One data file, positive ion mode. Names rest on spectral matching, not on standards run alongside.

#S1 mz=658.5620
84.0450 999 C4H6NO+
98.0605 127 C5H8NO+
102.0554 862 C4H8NO2+
114.0553 212 C5H8NO2+
216.8320 112
300.2901 155 C18H38NO2+
322.2737 292
340.2848 285 C20H38NO3+
358.2939 131
640.5494 107
Annotation: C38H76NO7+; most likely C38H75NO7 as [M+H]+. No structure assigned. tR 13.8 min.

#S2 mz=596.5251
57.0704 119 C4H9+
71.0861 89 C5H11+
84.0448 180 C4H6NO+
95.0858 77 C7H11+
102.0549 114 C4H8NO2+
110.0606 73 C6H8NO+
128.0709 400 C6H10NO2+
146.0811 207 C6H12NO3+
294.2429 999 C18H32NO2+
312.2532 255 C18H34NO3+
Annotation: Tentative composition C36H70NO5+. tR 13.8 min.

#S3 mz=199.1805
72.0451 52 C3H6NO+
74.0971 999 C4H12N+
83.0861 68 C6H11+
100.0762 331 C5H10NO+ (loss of C6H13N)
199.1807 234 C11H23N2O+ (precursor)
Annotation: C11H23N2O+; most likely C11H22N2O as [M+H]+. No structure assigned. Class: Organic carbonic acids and derivatives. tR 13.7 min.
Candidates for C11H22N2O [M+H]+, with the chance of each: 3-cyclohexyl-1,1-diethylurea, CCN(CC)C(=O)NC1CCCCC1, p=0.20; none of these, p=0.80

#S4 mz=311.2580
55.0549 556 C4H7+
57.0342 501 C3H5O+
67.0549 498 C5H7+
69.0705 999 C5H9+
81.0704 676 C6H9+
83.0861 954 C6H11+
95.0860 543 C7H11+
97.1016 431 C7H13+
121.1014 446 C9H13+
311.2582 627 C19H35O3+ (precursor)
Annotation: Ion formula C19H35O3+; adduct and structure open. Class: Glycerolipids. tR 13.7 min.

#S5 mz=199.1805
55.0549 23
72.0451 66 C3H6NO+
74.0971 999 C4H12N+
83.0861 77 C6H11+
100.0761 277 C5H10NO+ (loss of C6H13N)
117.1019 30
199.1807 241 C11H23N2O+ (precursor)
Annotation: C11H23N2O+; most likely C11H22N2O as [M+H]+. No structure assigned. Class: Organic carbonic acids and derivatives. tR 13.8 min.
Candidates for C11H22N2O [M+H]+, with the chance of each: 3-cyclohexyl-1,1-diethylurea, CCN(CC)C(=O)NC1CCCCC1, p=0.20; none of these, p=0.80

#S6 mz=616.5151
60.0451 743 C2H6NO+
74.0243 999 C2H4NO2+
81.0704 182 C6H9+
83.0862 165 C6H11+
97.1016 178 C7H13+
218.0015 160
252.2320 280 C16H30NO+
280.2272 309 C17H30NO2+
298.2378 481 C17H32NO3+
316.2482 333 C17H34NO4+
Annotation: C35H70NO7+; most likely C35H69NO7 as [M+H]+. No structure assigned. tR 13.8 min.

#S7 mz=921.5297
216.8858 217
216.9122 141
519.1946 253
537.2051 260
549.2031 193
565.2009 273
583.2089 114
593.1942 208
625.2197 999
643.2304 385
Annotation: No confident match or formula. tR 13.7 min.

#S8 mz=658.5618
84.0449 999 C4H6NO+
98.0606 125 C5H8NO+
102.0554 802 C4H8NO2+
114.0553 236 C5H8NO2+
132.0657 84 C5H10NO3+
300.2891 149
322.2739 263
340.2850 297 C20H38NO3+
358.2945 88
622.5428 90 C38H72NO5+ (loss of 2 H2O)
Annotation: C38H76NO7+; most likely C38H75NO7 as [M+H]+. No structure assigned. tR 13.7 min.

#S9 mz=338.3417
57.0706 682 C4H9+
69.0705 999 C5H9+
71.0862 473 C5H11+
81.0705 581 C6H9+
83.0862 999 C6H11+
95.0860 499 C7H11+
97.1016 817 C7H13+
111.1173 333 C8H15+
121.1012 361 C9H13+
338.3413 508 C22H44NO+ (precursor)
Annotation: FA 22:1 amide, C22H43NO, [M+H]+ (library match). tR 13.8 min.

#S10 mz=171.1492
55.0549 109 C4H7+
72.0450 910 C3H6NO+ (loss of C6H13N)
83.0861 250 C6H11+ (loss of C3H8N2O)
89.0714 999 C3H9N2O+ (loss of C6H10)
171.1493 915 C9H19N2O+ (precursor)
Annotation: C9H19N2O+; most likely C9H18N2O as [M+H]+. No structure assigned. tR 13.8 min.
Candidates for C9H18N2O [M+H]+, with the chance of each: 3-Cyclohexyl-1,1-dimethylurea, CN(C)C(=O)NC1CCCCC1, p=0.28; none of these, p=0.72

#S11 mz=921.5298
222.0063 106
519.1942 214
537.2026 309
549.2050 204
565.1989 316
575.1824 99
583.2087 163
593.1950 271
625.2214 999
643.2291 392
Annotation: Not annotated. tR 13.8 min.

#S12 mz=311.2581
55.0549 529 C4H7+
57.0342 575 C3H5O+
67.0549 467 C5H7+
69.0705 999 C5H9+
81.0704 654 C6H9+
83.0861 877 C6H11+
95.0860 521 C7H11+
97.1017 467 C7H13+
121.1015 444 C9H13+
311.2583 677 C19H35O3+ (precursor)
Annotation: Ion formula C19H35O3+; adduct and structure open. Class: Glycerolipids. tR 13.8 min.

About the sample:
Organism or sample type: Mastigocladus laminosus SAG 4.84
Mass spectrometer: Q Exactive HF
This injection: method: C18 reverse phase, positive ESI, Q Exactive HF; extract: methanol-water (4:1); material: cell pellet
Study: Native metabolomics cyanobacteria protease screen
